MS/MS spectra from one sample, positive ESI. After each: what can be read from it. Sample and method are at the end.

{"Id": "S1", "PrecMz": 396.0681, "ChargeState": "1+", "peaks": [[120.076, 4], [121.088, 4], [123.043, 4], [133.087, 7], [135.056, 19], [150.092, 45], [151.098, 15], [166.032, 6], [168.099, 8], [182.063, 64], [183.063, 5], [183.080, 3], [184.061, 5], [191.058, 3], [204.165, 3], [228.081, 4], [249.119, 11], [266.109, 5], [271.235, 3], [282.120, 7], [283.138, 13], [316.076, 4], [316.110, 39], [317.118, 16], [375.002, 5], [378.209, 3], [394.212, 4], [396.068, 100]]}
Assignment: Likely formula C16H17N3O5S2 ([M+H]+, ion C16H18N3O5S2+). tR 2.7 min.
Chance of each structure for C16H17N3O5S2 [M+H]+: COc1c(C)cnc(CSc2nc3ccc(OS(=O)(=O)O)cc3[nH]2)c1C (in silico) (0.22); none of these (0.78)
Peak assignments: 120.076 C3H10N3O2+; 123.043 C7H7O2+; 135.056 C7H7N2O+; 150.092 C9H12NO+; 166.032 C8H8NOS+; 182.063 C9H12NOS+; 184.061 C8H10NO4+; 228.081 C9H14N3O2S+; 316.076 C15H14N3O3S+ loss of CH4O2S; 396.068 C16H18N3O5S2+ (precursor)

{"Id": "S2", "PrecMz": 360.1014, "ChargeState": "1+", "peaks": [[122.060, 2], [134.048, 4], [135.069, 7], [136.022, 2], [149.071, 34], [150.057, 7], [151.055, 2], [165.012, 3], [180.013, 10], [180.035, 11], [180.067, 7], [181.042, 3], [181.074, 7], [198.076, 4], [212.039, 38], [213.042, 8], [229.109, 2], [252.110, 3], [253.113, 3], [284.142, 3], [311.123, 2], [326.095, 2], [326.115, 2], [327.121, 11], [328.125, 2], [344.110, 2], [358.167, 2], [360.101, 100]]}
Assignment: Formula C17H17N3O4S, ion [M+H]+. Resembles Omeprazole sulfide 5-carboxylic acid (COc1ccc2[nH]c(SCc3ncc(C(=O)O)c(OC)c3C)nc2c1) but not peak for peak; possibly an isomer. tR 2.8 min.
Peak assignments: 122.060 C7H8NO+; 149.071 C8H9N2O+; 165.012 C7H5N2OS+; 180.035 C8H8N2OS+•; 180.067 C9H10NO3+; 181.074 C9H11NO3+•; 212.039 C9H10NO3S+; 326.115 C17H16N3O4+ loss of H2S; 360.101 C17H18N3O4S+ (precursor)

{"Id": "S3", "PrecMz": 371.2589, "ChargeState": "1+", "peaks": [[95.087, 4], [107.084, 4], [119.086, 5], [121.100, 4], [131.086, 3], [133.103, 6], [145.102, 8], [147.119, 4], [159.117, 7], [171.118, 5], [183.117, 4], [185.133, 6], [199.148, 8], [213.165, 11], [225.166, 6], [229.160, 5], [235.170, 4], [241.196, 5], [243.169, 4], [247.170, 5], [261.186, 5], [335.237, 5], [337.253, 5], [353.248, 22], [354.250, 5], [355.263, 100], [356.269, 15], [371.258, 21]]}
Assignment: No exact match. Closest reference: 6a,12a-Dihydroxylithocholic acid, CC(CCC(=O)O)C1CCC2C3CC(O)C4CC(O)CCC4(C)C3CC(O)C12C ([M+H-2H2O]+ 373.2737), shifted by -2.0157 (-H2). That gives C24H35O3+. The formula is firmer than the structure. tR 4.1 min.
Peak assignments: 95.087 C7H11+; 119.086 C9H11+; 131.086 C10H11+; 145.102 C11H13+; 159.117 C12H15+; 171.118 C13H15+; 183.117 C14H15+; 185.133 C14H17+; 199.148 C15H19+; 213.165 C16H21+; 229.160 C16H21O+; 235.170 C15H23O2+; 241.196 C18H25+; 247.170 C16H23O2+; 261.186 C17H25O2+; 335.237 C24H31O+ loss of 2 H2O; 353.248 C24H33O2+ loss of H2O; 371.258 C24H35O3+ (precursor)

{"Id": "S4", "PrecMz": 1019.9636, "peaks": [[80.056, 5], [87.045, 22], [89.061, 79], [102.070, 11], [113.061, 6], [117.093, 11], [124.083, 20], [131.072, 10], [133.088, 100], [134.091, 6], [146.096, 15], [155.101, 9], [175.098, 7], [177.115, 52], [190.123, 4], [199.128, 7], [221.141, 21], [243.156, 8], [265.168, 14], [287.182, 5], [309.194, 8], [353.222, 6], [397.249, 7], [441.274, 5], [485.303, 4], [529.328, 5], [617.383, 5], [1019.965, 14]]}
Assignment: No confident match or formula. tR 4.3 min.

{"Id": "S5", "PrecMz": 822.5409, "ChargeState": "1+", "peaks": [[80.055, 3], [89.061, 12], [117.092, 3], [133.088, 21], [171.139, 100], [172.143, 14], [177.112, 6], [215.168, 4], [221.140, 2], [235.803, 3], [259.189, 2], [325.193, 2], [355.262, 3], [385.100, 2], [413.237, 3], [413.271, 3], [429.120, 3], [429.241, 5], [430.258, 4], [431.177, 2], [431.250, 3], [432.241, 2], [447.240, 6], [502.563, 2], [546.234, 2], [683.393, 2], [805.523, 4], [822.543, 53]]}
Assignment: Composition C38H80NO17+; not identified further. Class: Fatty Acyls. tR 5.1 min.
Peak assignments: 89.061 C4H9O2+; 171.139 C10H19O2+; 447.240 C25H35O7+; 822.543 C38H80NO17+ (precursor)

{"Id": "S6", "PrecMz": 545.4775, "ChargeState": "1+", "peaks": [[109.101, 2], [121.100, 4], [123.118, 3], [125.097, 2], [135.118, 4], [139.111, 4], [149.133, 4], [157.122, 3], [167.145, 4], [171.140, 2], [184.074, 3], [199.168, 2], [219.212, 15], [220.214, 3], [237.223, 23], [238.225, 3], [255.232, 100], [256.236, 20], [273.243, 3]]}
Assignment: Composition C32H65O6+; not identified further. Class: Fatty Acyls. tR 5.8 min.
Peak assignments: 219.212 C16H27+; 237.223 C16H29O+; 255.232 C16H31O2+

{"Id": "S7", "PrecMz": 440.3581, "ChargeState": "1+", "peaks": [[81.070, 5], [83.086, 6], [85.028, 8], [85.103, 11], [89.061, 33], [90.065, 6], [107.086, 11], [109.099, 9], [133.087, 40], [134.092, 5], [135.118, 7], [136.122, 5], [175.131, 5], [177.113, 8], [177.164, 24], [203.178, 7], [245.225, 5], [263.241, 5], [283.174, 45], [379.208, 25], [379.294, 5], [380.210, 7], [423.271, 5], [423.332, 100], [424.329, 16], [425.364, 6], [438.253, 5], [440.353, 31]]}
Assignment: Likely formula C22H46O7 ([M+NH4]+, ion C22H50NO7+). Class: Organooxygen compounds. tR 5.9 min.
Chance of each structure for C22H46O7 [M+NH4]+: CCCCCCCCCCOCCOCCOCCOCCOCCOCCO (0.48); CC(C)CCCCCCCOCCOCCOCCOCCOCCOCCO (0.05); CCCCCC(CCC)COCCOCCOCCOCCOCCOCCO (0.05); none of these (0.42)
Peak assignments: 81.070 C6H9+; 83.086 C6H11+; 85.028 C4H5O2+; 89.061 C4H9O2+; 107.086 C8H11+; 135.118 C10H15+; 177.164 C13H21+; 423.332 C22H47O7+ loss of NH3; 424.329 C21H46NO7+ loss of CH4

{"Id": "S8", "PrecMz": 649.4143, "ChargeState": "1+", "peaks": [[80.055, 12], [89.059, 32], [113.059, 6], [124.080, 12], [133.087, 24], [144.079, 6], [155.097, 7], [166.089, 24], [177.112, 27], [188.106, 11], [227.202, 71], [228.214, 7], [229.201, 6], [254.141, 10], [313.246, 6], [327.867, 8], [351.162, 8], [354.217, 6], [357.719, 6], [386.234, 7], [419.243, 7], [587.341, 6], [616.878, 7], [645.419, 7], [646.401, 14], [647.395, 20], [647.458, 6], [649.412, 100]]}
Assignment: Likely formula C31H62O12 ([M+Na]+, ion C31H62NaO12+). Another ion of the same compound would help confirm this. tR 5.9 min.
Peak assignments: 89.059 C4H9O2+; 113.059 C4H10NaO2+; 227.202 C14H27O2+; 649.412 C31H62NaO12+ (precursor)

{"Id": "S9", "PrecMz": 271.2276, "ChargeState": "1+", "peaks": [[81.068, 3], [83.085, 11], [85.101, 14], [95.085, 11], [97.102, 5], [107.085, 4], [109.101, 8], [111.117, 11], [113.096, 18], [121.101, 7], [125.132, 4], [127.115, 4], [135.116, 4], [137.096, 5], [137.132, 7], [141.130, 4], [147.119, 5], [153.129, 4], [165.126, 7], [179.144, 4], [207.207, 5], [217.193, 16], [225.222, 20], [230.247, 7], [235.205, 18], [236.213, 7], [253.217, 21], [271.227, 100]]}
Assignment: Likely formula C16H30O3 ([M+H]+, ion C16H31O3+). tR 6.0 min.
Chance of each structure for C16H30O3 [M+H]+: 10-keto palmitic acid, CCCCCCC(=O)CCCCCCCCC(=O)O (0.27); none of these (0.73)
Peak assignments: 83.085 C6H11+; 85.101 C6H13+; 97.102 C7H13+; 107.085 C8H11+; 109.101 C8H13+; 111.117 C8H15+; 113.096 C7H13O+; 121.101 C9H13+; 125.132 C9H17+; 137.096 C9H13O+; 225.222 C15H29O+ loss of CH2O2; 253.217 C16H29O2+ loss of H2O; 271.227 C16H31O3+ (precursor)

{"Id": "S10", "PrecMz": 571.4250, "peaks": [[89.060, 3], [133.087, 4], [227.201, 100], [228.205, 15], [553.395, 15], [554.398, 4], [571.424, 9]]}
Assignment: Unassigned. tR 6.3 min.

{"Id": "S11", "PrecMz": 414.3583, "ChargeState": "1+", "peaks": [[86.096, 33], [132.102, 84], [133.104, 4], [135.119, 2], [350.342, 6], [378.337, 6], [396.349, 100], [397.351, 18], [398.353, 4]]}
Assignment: Composition C24H48NO4+; not identified further. Class: Carboxylic acids and derivatives. tR 6.6 min.
Peak assignments: 86.096 C5H12N+; 132.102 C6H14NO2+; 350.342 C23H44NO+ loss of CH2O2 + H2O; 378.337 C24H44NO2+ loss of 2 H2O; 396.349 C24H46NO3+ loss of H2O

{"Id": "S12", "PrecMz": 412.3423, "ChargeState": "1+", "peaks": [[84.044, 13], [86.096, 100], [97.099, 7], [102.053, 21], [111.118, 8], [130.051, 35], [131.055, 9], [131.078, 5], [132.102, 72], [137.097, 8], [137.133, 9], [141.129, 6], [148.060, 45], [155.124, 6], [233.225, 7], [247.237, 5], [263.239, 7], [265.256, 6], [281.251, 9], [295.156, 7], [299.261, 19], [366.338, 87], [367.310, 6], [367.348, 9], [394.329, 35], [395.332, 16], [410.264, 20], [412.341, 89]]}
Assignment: Composition C24H46NO4+; not identified further. Class: Carboxylic acids and derivatives. tR 6.7 min.
Peak assignments: 84.044 C4H6NO+; 86.096 C5H12N+; 111.118 C8H15+; 130.051 C5H8NO3+; 132.102 C6H14NO2+; 137.097 C9H13O+; 137.133 C10H17+; 148.060 C5H10NO4+; 299.261 C21H33N+•; 366.338 C23H44NO2+ loss of CH2O2; 412.341 C24H46NO4+ (precursor)

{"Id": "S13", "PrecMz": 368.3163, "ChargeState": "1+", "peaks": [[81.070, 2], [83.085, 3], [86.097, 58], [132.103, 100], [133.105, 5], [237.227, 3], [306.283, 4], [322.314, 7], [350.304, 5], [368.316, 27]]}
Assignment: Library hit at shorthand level: FA 16:1 amide of leucine | C22H41NO3 | [M+H]+. Belongs to N-acyl amide. tR 7.1 min.
Peak assignments: 81.070 C6H9+; 83.085 C6H11+; 86.097 C5H12N+; 132.103 C6H14NO2+; 368.316 C22H42NO3+ (precursor)

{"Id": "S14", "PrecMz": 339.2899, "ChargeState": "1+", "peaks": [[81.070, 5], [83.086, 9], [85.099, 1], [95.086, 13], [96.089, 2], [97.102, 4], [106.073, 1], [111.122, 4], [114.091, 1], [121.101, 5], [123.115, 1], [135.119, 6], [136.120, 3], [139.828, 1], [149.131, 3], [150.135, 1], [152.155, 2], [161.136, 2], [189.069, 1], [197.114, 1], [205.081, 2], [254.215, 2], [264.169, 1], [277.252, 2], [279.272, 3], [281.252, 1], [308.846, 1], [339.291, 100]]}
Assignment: Composition C21H39O3+; not identified further. tR 7.2 min.
Peak assignments: 81.070 C6H9+; 83.086 C6H11+; 95.086 C7H11+; 97.102 C7H13+; 121.101 C9H13+; 339.291 C21H39O3+ (precursor)

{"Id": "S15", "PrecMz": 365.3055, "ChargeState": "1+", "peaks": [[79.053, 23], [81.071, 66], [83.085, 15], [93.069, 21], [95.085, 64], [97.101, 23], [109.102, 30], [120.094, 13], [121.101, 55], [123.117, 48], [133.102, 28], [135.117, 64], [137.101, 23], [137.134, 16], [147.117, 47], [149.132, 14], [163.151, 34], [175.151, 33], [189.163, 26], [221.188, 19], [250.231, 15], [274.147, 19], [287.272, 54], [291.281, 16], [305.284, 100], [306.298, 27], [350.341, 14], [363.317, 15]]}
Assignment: Composition C23H41O3+; not identified further. tR 7.3 min.
Peak assignments: 81.071 C6H9+; 83.085 C6H11+; 95.085 C7H11+; 97.101 C7H13+; 109.102 C8H13+; 120.094 C9H12+•; 121.101 C9H13+; 123.117 C9H15+; 135.117 C10H15+; 147.117 C11H15+; 189.163 C14H21+; 305.284 C21H37O+ loss of C2H4O2

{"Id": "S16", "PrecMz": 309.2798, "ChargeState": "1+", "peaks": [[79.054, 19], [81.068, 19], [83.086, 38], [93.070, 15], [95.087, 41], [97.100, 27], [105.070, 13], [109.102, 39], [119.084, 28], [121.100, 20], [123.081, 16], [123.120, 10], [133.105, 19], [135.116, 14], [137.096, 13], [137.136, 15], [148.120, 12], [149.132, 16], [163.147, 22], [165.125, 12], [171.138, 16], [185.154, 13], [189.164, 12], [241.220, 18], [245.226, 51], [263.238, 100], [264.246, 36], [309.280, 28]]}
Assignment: Likely formula C20H36O2 ([M+H]+, ion C20H37O2+). Class: Fatty Acyls. tR 7.3 min.
Peak assignments: 79.054 C6H7+; 83.086 C6H11+; 93.070 C7H9+; 105.070 C8H9+; 109.102 C8H13+; 123.081 C8H11O+; 137.096 C9H13O+; 149.132 C11H17+; 171.138 C10H19O2+; 185.154 C11H21O2+; 245.226 C18H29+ loss of C2H8O2; 263.238 C18H31O+ loss of C2H6O; 309.280 C20H37O2+ (precursor)

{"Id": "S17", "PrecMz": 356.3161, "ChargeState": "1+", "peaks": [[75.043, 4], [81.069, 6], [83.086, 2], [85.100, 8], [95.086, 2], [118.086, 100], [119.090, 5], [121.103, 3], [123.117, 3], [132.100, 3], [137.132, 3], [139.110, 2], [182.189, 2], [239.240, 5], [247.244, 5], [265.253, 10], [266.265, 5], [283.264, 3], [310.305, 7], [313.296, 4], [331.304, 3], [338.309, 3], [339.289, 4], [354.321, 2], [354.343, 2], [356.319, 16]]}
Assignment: Likely formula C21H41NO3 ([M+H]+, ion C21H42NO3+). Class: Carboxylic acids and derivatives. tR 7.3 min.
Peak assignments: 75.043 C3H7O2+; 118.086 C5H12NO2+; 265.253 C18H33O+ loss of C3H9NO2; 356.319 C21H42NO3+ (precursor)

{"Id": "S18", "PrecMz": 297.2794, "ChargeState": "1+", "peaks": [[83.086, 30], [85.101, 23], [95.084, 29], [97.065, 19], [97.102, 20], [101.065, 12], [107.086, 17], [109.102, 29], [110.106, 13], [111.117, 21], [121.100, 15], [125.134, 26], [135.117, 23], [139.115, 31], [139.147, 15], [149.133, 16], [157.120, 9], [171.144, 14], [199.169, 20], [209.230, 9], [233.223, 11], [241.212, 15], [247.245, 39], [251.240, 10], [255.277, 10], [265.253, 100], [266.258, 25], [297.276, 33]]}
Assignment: Composition C19H37O2+; not identified further. tR 7.4 min.
Peak assignments: 83.086 C6H11+; 85.101 C6H13+; 97.065 C6H9O+; 97.102 C7H13+; 107.086 C8H11+; 109.102 C8H13+; 111.117 C8H15+; 135.117 C10H15+; 149.133 C11H17+; 265.253 C18H33O+ loss of CH4O

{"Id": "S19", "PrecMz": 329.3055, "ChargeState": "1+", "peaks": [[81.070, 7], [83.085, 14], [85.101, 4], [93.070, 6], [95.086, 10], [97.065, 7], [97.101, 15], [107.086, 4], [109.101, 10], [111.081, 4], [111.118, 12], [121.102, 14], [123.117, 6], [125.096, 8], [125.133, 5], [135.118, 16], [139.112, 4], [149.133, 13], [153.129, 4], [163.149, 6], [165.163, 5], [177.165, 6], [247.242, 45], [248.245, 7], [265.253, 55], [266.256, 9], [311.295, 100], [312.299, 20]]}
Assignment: Level 3: related to the [M+H]+ ion of Methyl 12-hydroxyoctadecanoate, CCCCCCC(O)CCCCCCCCCCC(=O)OC, with +CH2 (+14.0157 Da). Likely C20H40O3, observed as [M+H]+. Probably one more CH2 (methylated form or homolog); the site is not known. The link is tentative. tR 7.6 min.
Peak assignments: 81.070 C6H9+; 83.085 C6H11+; 85.101 C6H13+; 95.086 C7H11+; 97.065 C6H9O+; 97.101 C7H13+; 107.086 C8H11+; 109.101 C8H13+; 111.081 C7H11O+; 111.118 C8H15+; 121.102 C9H13+; 123.117 C9H15+; 125.096 C8H13O+; 125.133 C9H17+; 135.118 C10H15+; 139.112 C9H15O+; 149.133 C11H17+; 153.129 C10H17O+; 163.149 C12H19+; 177.165 C13H21+; 247.242 C18H31+ loss of C2H10O3; 265.253 C18H33O+ loss of C2H8O2; 311.295 C20H39O2+ loss of H2O

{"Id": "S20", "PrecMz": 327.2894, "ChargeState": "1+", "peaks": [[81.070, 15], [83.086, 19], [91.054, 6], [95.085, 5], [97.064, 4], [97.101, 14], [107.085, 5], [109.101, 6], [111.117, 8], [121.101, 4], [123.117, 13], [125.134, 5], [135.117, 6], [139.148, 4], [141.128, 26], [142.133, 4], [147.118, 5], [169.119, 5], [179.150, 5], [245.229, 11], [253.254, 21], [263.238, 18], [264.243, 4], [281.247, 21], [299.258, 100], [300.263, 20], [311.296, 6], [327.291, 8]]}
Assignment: Likely formula C20H38O3 ([M+H]+, ion C20H39O3+). tR 7.7 min.
Chance of each structure for C20H38O3 [M+H]+: ethyl 10-oxooctadecanoate, CCCCCCCCC(=O)CCCCCCCCC(=O)OCC (0.25); none of these (0.75)
Peak assignments: 81.070 C6H9+; 83.086 C6H11+; 91.054 C7H7+; 95.085 C7H11+; 97.101 C7H13+; 107.085 C8H11+; 109.101 C8H13+; 111.117 C8H15+; 123.117 C9H15+; 135.117 C10H15+; 141.128 C9H17O+; 147.118 C11H15+; 253.254 C17H33O+ loss of C3H6O2; 263.238 C18H31O+ loss of C2H8O2; 299.258 C18H35O3+ loss of C2H4; 327.291 C20H39O3+ (precursor)

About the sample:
Species: Homo sapiens
Mass spectrometer: maXis impact HD
Preparation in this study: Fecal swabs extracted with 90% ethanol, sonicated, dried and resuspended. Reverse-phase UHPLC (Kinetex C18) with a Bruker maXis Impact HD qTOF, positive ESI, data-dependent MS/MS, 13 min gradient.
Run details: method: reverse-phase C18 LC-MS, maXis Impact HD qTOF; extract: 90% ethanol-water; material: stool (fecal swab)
Dataset: American Gut Phase 1 - Metabolomics
